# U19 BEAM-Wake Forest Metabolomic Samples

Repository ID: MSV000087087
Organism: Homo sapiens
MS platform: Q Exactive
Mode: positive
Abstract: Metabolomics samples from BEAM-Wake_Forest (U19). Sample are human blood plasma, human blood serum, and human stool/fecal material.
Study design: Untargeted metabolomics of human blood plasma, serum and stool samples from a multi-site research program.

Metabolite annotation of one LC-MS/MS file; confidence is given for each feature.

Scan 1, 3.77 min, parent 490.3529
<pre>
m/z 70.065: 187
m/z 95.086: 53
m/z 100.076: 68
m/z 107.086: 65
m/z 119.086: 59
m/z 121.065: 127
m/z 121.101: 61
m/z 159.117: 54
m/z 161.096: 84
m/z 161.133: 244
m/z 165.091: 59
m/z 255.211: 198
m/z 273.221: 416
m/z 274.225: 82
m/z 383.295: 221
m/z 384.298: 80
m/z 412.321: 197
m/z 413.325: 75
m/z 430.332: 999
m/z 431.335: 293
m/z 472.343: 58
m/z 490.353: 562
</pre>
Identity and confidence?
The ion is C29H48NO5+. Class: Steroids and steroid derivatives.
Fragment ions: 70.065 C4H8N+; 95.086 C7H11+; 100.076 C5H10NO+; 107.086 C8H11+; 119.086 C9H11+; 121.065 C8H9O+; 121.101 C9H13+; 159.117 C12H15+; 161.096 C11H13O+; 161.133 C12H17+; 165.091 C10H13O2+; 255.211 C19H27+; 273.221 C19H29O+; 383.295 C26H39O2+; 412.321 C27H42NO2+ (C2H6O3 lost); 430.332 C27H44NO3+ (C2H4O2 lost); 472.343 C29H46NO4+ (H2O lost); 490.353 C29H48NO5+ precursor

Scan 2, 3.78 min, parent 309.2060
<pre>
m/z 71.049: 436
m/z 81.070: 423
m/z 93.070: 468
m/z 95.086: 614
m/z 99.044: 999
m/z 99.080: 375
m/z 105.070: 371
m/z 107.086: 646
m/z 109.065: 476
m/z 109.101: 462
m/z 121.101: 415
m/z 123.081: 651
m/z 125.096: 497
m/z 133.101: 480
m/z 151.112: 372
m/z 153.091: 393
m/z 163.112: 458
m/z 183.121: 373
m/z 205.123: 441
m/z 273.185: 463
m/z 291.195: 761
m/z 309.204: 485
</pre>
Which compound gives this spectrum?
The ion is C18H29O4+.
Fragment ions: 71.049 C4H7O+; 81.070 C6H9+; 93.070 C7H9+; 95.086 C7H11+; 99.044 C5H7O2+; 99.080 C6H11O+; 105.070 C8H9+; 107.086 C8H11+; 109.065 C7H9O+; 109.101 C8H13+; 121.101 C9H13+; 123.081 C8H11O+; 125.096 C8H13O+; 133.101 C10H13+; 151.112 C10H15O+; 153.091 C9H13O2+; 163.112 C11H15O+; 205.123 C13H17O2+; 273.185 C18H25O2+ (2 H2O lost); 291.195 C18H27O3+ (H2O lost); 309.204 C18H29O4+ precursor

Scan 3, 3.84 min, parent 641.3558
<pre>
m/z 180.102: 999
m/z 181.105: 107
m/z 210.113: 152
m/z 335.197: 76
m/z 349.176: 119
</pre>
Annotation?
Unassigned.

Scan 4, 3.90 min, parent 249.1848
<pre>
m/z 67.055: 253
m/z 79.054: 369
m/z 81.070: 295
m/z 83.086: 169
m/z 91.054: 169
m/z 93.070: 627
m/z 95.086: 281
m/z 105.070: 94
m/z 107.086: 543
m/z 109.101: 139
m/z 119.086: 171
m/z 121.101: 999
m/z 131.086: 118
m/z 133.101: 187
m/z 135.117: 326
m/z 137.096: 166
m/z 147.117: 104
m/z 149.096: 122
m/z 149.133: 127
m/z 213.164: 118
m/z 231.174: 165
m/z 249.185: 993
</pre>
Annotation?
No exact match. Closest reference: FA 18:3;O ([M+H-H2O]+ 277.2162), shifted by -28.0313 (-C2H4). (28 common, 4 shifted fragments) Ion formula C16H25O2+. The scaffold is a hypothesis.
Fragment ions: 67.055 C5H7+; 79.054 C6H7+; 81.070 C6H9+; 83.086 C6H11+; 91.054 C7H7+; 93.070 C7H9+; 95.086 C7H11+; 105.070 C8H9+; 107.086 C8H11+; 109.101 C8H13+; 119.086 C9H11+; 121.101 C9H13+; 131.086 C10H11+; 133.101 C10H13+; 135.117 C10H15+; 137.096 C9H13O+; 147.117 C11H15+; 149.096 C10H13O+; 149.133 C11H17+; 213.164 C16H21+ (2 H2O lost); 231.174 C16H23O+ (H2O lost); 249.185 C16H25O2+ precursor

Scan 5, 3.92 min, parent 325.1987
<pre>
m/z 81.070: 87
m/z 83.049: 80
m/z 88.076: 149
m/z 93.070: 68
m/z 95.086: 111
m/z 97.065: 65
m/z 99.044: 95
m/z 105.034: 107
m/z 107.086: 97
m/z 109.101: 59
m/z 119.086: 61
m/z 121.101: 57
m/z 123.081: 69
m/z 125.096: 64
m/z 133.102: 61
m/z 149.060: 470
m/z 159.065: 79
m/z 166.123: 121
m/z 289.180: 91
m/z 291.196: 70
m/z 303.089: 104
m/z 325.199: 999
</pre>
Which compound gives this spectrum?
C16H30NaO5+; most likely C16H30O5 as [M+Na]+. No structure assigned. This ion alone may not settle the call.
Fragment ions: 81.070 C6H9+; 83.049 C5H7O+; 93.070 C7H9+; 95.086 C7H11+; 97.065 C6H9O+; 99.044 C5H7O2+; 105.034 C7H5O+; 107.086 C8H11+; 109.101 C8H13+; 119.086 C9H11+; 121.101 C9H13+; 123.081 C8H11O+; 125.096 C8H13O+; 133.102 C10H13+; 149.060 C9H9O2+; 159.065 C7H11O4+; 325.199 C16H30NaO5+ precursor

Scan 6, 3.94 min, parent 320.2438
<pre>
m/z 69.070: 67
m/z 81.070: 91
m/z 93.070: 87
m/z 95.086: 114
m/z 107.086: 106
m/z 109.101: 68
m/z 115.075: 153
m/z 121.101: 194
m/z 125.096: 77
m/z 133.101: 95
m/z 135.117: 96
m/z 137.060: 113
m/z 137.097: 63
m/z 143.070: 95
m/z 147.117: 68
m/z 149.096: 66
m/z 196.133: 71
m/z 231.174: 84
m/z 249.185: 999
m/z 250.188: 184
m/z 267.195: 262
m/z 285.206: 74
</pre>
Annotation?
C16H34NO5+; most likely C16H30O5 as [M+NH4]+. No structure assigned.
Fragment ions: 69.070 C5H9+; 81.070 C6H9+; 93.070 C7H9+; 95.086 C7H11+; 107.086 C8H11+; 109.101 C8H13+; 115.075 C6H11O2+; 121.101 C9H13+; 125.096 C8H13O+; 133.101 C10H13+; 135.117 C10H15+; 137.060 C8H9O2+; 137.097 C9H13O+; 143.070 C7H11O3+; 147.117 C11H15+; 149.096 C10H13O+; 231.174 C16H23O+ (H11NO4 lost); 249.185 C16H25O2+ (H9NO3 lost); 267.195 C16H27O3+ (2 H2O + NH3 lost); 285.206 C16H29O4+ (H2O + NH3 lost)

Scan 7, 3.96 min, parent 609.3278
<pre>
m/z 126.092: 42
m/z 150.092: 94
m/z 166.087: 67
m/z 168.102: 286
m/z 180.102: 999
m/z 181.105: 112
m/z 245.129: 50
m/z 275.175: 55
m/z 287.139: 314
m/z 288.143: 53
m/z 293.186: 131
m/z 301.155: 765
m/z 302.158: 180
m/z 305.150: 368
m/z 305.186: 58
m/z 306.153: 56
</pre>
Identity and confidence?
The ion is C33H45N4O7+. Class: Tetrapyrroles and derivatives.
Fragment ions: 126.092 C7H12NO+; 150.092 C9H12NO+; 166.087 C9H12NO2+; 168.102 C9H14NO2+; 180.102 C10H14NO2+; 245.129 C14H17N2O2+; 275.175 C16H23N2O2+; 287.139 C16H19N2O3+; 293.186 C16H25N2O3+; 301.155 C17H21N2O3+; 305.150 C16H21N2O4+; 305.186 C17H25N2O3+

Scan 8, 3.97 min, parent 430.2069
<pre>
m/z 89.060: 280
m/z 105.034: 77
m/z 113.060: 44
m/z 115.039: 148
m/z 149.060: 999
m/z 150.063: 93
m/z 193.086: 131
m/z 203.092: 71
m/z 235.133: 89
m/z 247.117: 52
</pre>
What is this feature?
C20H32NO9+; most likely C20H28O9 as [M+NH4]+. No structure assigned. Class: Benzene and substituted derivatives.
Chance of each structure for C20H28O9 [M+NH4]+: O=C(CCCC(=O)OCCOCCOC(=O)c1ccccc1)OCCOCCO (in silico): 12%; none of these: 88%
Fragment ions: 89.060 C4H9O2+; 105.034 C7H5O+; 113.060 C6H9O2+; 115.039 C5H7O3+; 149.060 C9H9O2+; 193.086 C11H13O3+; 203.092 C9H15O5+; 235.133 C14H19O3+; 247.117 C11H19O6+

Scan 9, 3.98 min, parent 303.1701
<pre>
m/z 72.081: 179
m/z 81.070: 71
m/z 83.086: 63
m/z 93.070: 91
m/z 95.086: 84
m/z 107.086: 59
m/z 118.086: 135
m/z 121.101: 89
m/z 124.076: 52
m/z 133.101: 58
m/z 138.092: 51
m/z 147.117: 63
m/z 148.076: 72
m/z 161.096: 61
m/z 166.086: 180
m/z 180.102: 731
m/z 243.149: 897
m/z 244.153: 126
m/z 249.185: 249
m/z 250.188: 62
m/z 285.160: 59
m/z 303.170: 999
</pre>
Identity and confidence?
C17H23N2O3+; most likely C17H22N2O3 as [M+H]+. No structure assigned. Class: Tetrapyrroles and derivatives.
Chance of each structure for C17H22N2O3 [M+H]+: CCC1=C(C)C(=O)NC1=Cc1[nH]c(C)c(CCC(=O)O)c1C: 15%; none of these: 85%
Fragment ions: 72.081 C4H10N+; 81.070 C6H9+; 83.086 C6H11+; 93.070 C7H9+; 95.086 C7H11+; 107.086 C8H11+; 118.086 C5H12NO2+; 121.101 C9H13+; 124.076 C7H10NO+; 133.101 C10H13+; 138.092 C8H12NO+; 147.117 C11H15+; 148.076 C9H10NO+; 161.096 C11H13O+; 166.086 C9H12NO2+; 180.102 C10H14NO2+; 243.149 C15H19N2O+ (C2H4O2 lost); 285.160 C17H21N2O2+ (H2O lost); 303.170 C17H23N2O3+ precursor

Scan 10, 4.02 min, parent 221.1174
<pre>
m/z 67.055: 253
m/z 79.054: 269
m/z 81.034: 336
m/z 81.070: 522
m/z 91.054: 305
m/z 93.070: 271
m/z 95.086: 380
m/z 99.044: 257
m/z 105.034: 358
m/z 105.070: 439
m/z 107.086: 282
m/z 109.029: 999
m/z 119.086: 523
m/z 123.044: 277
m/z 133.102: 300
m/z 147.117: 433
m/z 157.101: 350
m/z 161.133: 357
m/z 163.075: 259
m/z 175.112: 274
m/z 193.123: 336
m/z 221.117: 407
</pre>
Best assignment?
The ion is C13H17O3+.
Chance of each structure for C13H18O4 [M+H-H2O]+: 8-(5-formylfuran-2-yl)octanoic acid, O=Cc1ccc(CCCCCCCC(=O)O)o1: 37%; none of these: 63%
Fragment ions: 67.055 C5H7+; 79.054 C6H7+; 81.034 C5H5O+; 81.070 C6H9+; 91.054 C7H7+; 93.070 C7H9+; 95.086 C7H11+; 99.044 C5H7O2+; 105.034 C7H5O+; 105.070 C8H9+; 107.086 C8H11+; 109.029 C6H5O2+; 119.086 C9H11+; 123.044 C7H7O2+ (C6H10O lost); 133.102 C10H13+ (C3H4O3 lost); 147.117 C11H15+ (C2H2O3 lost); 157.101 C12H13+ (CH2O2 + H2O lost); 163.075 C10H11O2+ (C3H6O lost); 175.112 C12H15O+ (CH2O2 lost); 193.123 C12H17O2+ (CO lost); 221.117 C13H17O3+ precursor

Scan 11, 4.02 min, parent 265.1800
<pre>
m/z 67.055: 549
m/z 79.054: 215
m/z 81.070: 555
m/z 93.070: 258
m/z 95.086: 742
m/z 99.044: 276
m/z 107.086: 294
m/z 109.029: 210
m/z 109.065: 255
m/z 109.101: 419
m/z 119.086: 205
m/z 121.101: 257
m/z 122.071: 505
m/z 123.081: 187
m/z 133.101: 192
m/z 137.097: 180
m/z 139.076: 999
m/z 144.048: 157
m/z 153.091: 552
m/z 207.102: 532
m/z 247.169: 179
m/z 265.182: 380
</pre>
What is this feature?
The ion is C16H25O3+. May be an in-source fragment.
Fragment ions: 67.055 C5H7+; 79.054 C6H7+; 81.070 C6H9+; 93.070 C7H9+; 95.086 C7H11+; 99.044 C5H7O2+; 107.086 C8H11+; 109.029 C6H5O2+; 109.065 C7H9O+; 109.101 C8H13+; 119.086 C9H11+; 121.101 C9H13+; 123.081 C8H11O+; 133.101 C10H13+; 137.097 C9H13O+; 139.076 C8H11O2+; 153.091 C9H13O2+; 207.102 C12H15O3+ (C4H10 lost); 247.169 C16H23O2+ (H2O lost); 265.182 C16H25O3+ precursor

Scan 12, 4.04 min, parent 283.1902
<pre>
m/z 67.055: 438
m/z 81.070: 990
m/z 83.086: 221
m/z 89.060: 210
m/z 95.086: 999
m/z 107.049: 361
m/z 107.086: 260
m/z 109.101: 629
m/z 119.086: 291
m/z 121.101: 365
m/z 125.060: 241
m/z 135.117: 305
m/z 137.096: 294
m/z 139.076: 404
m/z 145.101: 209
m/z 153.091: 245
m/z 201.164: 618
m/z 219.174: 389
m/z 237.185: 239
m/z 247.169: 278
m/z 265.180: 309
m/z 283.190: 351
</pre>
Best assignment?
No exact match. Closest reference: Nephrosteranic acid, CCCCCCCCCCCC1OC(=O)C(C)C1C(=O)O ([M+H]+ 299.2217), shifted by -16.0313 (-CH4). (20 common, 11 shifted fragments) So [M+H]+ of C16H26O4. The scaffold is a hypothesis.
Fragment ions: 67.055 C5H7+; 81.070 C6H9+; 83.086 C6H11+; 95.086 C7H11+; 107.049 C7H7O+; 107.086 C8H11+; 109.101 C8H13+; 119.086 C9H11+; 121.101 C9H13+; 125.060 C7H9O2+; 135.117 C10H15+; 137.096 C9H13O+; 145.101 C11H13+; 201.164 C15H21+ (CH6O4 lost); 219.174 C15H23O+ (CH2O2 + H2O lost); 247.169 C16H23O2+ (2 H2O lost); 265.180 C16H25O3+ (H2O lost); 283.190 C16H27O4+ precursor

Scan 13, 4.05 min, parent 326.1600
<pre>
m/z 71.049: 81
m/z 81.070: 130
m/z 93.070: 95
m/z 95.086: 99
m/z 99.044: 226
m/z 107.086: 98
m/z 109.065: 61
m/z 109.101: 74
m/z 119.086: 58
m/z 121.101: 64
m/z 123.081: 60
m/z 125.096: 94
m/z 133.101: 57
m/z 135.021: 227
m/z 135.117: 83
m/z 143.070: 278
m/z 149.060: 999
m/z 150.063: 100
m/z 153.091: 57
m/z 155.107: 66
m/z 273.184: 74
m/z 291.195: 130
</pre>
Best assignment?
C16H24NO6+; most likely C16H20O6 as [M+NH4]+. No structure assigned. Class: Benzene and substituted derivatives.
Chance of each structure for C16H20O6 [M+NH4]+: CC(=O)CCC(=O)OCCOCCOC(=O)c1ccccc1 (in silico): 14%; none of these: 86%
Fragment ions: 71.049 C4H7O+; 81.070 C6H9+; 93.070 C7H9+; 95.086 C7H11+; 99.044 C5H7O2+; 107.086 C8H11+; 109.065 C7H9O+; 109.101 C8H13+; 119.086 C9H11+; 121.101 C9H13+; 123.081 C8H11O+; 125.096 C8H13O+; 133.101 C10H13+; 135.117 C10H15+; 143.070 C7H11O3+; 149.060 C9H9O2+; 153.091 C9H13O2+; 155.107 C9H15O2+

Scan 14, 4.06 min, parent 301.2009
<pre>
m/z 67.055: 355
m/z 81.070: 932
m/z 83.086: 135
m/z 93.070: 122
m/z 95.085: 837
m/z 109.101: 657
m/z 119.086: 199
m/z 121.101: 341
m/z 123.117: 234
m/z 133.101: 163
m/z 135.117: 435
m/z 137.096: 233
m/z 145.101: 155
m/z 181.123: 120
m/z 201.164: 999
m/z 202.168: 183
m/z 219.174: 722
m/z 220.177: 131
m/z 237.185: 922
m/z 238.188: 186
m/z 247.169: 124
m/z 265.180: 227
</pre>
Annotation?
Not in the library, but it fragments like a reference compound (O=C(O)CCCCCCCCCCC(=O)CCCCC(=O)O) offset by -14.0157 = -CH2. 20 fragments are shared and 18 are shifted. That gives C16H28O5 ([M+H]+). Reads as one CH2 fewer (demethylated form or lower homolog). The formula is firmer than the structure.
Fragment ions: 67.055 C5H7+; 81.070 C6H9+; 83.086 C6H11+; 93.070 C7H9+; 95.085 C7H11+; 109.101 C8H13+; 119.086 C9H11+; 121.101 C9H13+; 123.117 C9H15+; 133.101 C10H13+; 135.117 C10H15+; 137.096 C9H13O+; 145.101 C11H13+; 181.123 C11H17O2+; 201.164 C15H21+; 219.174 C15H23O+ (CH6O4 lost); 237.185 C15H25O2+ (CH2O2 + H2O lost); 247.169 C16H23O2+ (3 H2O lost); 265.180 C16H25O3+ (2 H2O lost)

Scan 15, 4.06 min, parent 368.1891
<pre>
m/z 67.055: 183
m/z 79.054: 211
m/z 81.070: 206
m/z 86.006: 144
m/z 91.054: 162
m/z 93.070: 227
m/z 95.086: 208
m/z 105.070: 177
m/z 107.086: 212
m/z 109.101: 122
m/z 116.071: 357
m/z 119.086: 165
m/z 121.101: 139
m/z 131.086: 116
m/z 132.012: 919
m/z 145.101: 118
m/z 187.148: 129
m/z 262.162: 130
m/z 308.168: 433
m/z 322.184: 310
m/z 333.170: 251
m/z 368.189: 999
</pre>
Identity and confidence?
C19H30NO4S+; most likely C19H29NO4S as [M+H]+. No structure assigned.
Fragment ions: 67.055 C5H7+; 79.054 C6H7+; 81.070 C6H9+; 86.006 C3H4NS+; 91.054 C7H7+; 93.070 C7H9+; 95.086 C7H11+; 105.070 C8H9+; 107.086 C8H11+; 109.101 C8H13+; 116.071 C5H10NO2+; 119.086 C9H11+; 121.101 C9H13+; 131.086 C10H11+; 132.012 C4H6NO2S+; 145.101 C11H13+; 187.148 C14H19+; 262.162 C16H24NS+; 308.168 C17H26NO2S+ (C2H4O2 lost); 322.184 C18H28NO2S+ (CH2O2 lost); 368.189 C19H30NO4S+ precursor

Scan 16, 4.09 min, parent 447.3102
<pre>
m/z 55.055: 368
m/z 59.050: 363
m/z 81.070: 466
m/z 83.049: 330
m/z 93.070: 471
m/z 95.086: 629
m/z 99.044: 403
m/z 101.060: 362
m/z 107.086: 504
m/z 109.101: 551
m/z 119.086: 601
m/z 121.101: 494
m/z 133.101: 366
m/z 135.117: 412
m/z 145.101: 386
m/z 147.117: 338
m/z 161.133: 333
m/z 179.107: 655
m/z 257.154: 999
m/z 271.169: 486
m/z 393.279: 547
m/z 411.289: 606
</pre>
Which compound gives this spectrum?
The ion is C27H43O5+.
Fragment ions: 55.055 C4H7+; 59.050 C3H7O+; 81.070 C6H9+; 83.049 C5H7O+; 93.070 C7H9+; 95.086 C7H11+; 99.044 C5H7O2+; 101.060 C5H9O2+; 107.086 C8H11+; 109.101 C8H13+; 119.086 C9H11+; 121.101 C9H13+; 133.101 C10H13+; 135.117 C10H15+; 145.101 C11H13+; 147.117 C11H15+; 161.133 C12H17+; 179.107 C11H15O2+; 257.154 C17H21O2+; 271.169 C18H23O2+; 393.279 C27H37O2+ (3 H2O lost); 411.289 C27H39O3+ (2 H2O lost)

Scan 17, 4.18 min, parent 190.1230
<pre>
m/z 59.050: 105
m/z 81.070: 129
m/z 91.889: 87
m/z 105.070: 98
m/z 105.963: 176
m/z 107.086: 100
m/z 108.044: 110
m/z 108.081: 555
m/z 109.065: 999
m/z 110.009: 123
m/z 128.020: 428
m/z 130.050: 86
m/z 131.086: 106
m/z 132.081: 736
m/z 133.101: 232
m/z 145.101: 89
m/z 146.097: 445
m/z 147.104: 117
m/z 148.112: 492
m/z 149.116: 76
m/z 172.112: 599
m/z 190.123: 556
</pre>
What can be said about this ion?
C12H16NO+; most likely C12H15NO as [M+H]+. No structure assigned.
Fragment ions: 59.050 C3H7O+; 81.070 C6H9+; 105.070 C8H9+ (C4H7NO lost); 107.086 C8H11+ (C4H5NO lost); 108.044 C6H6NO+ (C6H10 lost); 108.081 C7H10N+ (C5H6O lost); 109.065 C7H9O+ (C5H7N lost); 131.086 C10H11+ (C2H5NO lost); 132.081 C9H10N+ (C3H6O lost); 133.101 C10H13+ (C2H3NO lost); 145.101 C11H13+ (CH3NO lost); 146.097 C10H12N+ (C2H4O lost); 147.104 C10H13N+•; 148.112 C10H14N+ (C2H2O lost); 172.112 C12H14N+ (H2O lost); 190.123 C12H16NO+ precursor

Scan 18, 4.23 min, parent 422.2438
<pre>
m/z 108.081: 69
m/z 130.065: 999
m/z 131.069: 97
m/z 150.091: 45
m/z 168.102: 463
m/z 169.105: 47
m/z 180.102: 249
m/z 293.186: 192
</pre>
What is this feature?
C25H32N3O3+; most likely C25H31N3O3 as [M+H]+. No structure assigned.
Fragment ions: 108.081 C7H10N+; 130.065 C9H8N+; 150.091 C9H12NO+; 168.102 C9H14NO2+; 180.102 C10H14NO2+; 293.186 C16H25N2O3+

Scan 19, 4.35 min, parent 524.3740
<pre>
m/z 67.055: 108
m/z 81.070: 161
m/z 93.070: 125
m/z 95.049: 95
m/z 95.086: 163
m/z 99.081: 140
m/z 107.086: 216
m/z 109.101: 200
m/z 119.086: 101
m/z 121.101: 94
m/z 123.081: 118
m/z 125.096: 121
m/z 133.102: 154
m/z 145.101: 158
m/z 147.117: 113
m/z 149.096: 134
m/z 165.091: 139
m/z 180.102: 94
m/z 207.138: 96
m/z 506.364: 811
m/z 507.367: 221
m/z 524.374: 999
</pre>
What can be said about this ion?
Best ion formula, uncertain: C33H50NO4+.
Fragment ions: 67.055 C5H7+; 81.070 C6H9+; 93.070 C7H9+; 95.049 C6H7O+; 95.086 C7H11+; 99.081 C6H11O+; 107.086 C8H11+; 109.101 C8H13+; 119.086 C9H11+; 121.101 C9H13+; 123.081 C8H11O+; 125.096 C8H13O+; 133.102 C10H13+; 145.101 C11H13+; 147.117 C11H15+; 149.096 C10H13O+; 165.091 C10H13O2+; 180.102 C10H14NO2+; 207.138 C13H19O2+; 506.364 C33H48NO3+ (H2O lost); 524.374 C33H50NO4+ precursor

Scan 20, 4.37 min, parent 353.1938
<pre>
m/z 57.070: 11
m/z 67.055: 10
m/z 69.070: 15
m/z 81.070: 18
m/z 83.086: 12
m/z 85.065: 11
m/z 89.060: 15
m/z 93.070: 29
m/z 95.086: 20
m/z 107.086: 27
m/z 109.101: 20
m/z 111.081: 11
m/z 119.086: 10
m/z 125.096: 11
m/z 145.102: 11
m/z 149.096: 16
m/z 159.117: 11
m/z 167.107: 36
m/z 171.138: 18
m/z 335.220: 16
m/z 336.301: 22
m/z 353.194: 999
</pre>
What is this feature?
The ion is C17H30NaO6+. This ion alone may not settle the call.
Fragment ions: 57.070 C4H9+; 67.055 C5H7+; 69.070 C5H9+; 81.070 C6H9+; 83.086 C6H11+; 85.065 C5H9O+; 89.060 C4H9O2+; 93.070 C7H9+; 95.086 C7H11+; 107.086 C8H11+; 109.101 C8H13+; 111.081 C7H11O+; 119.086 C9H11+; 125.096 C8H13O+; 145.102 C11H13+; 149.096 C10H13O+; 159.117 C12H15+; 167.107 C10H15O2+; 171.138 C10H19O2+; 353.194 C17H30NaO6+ precursor
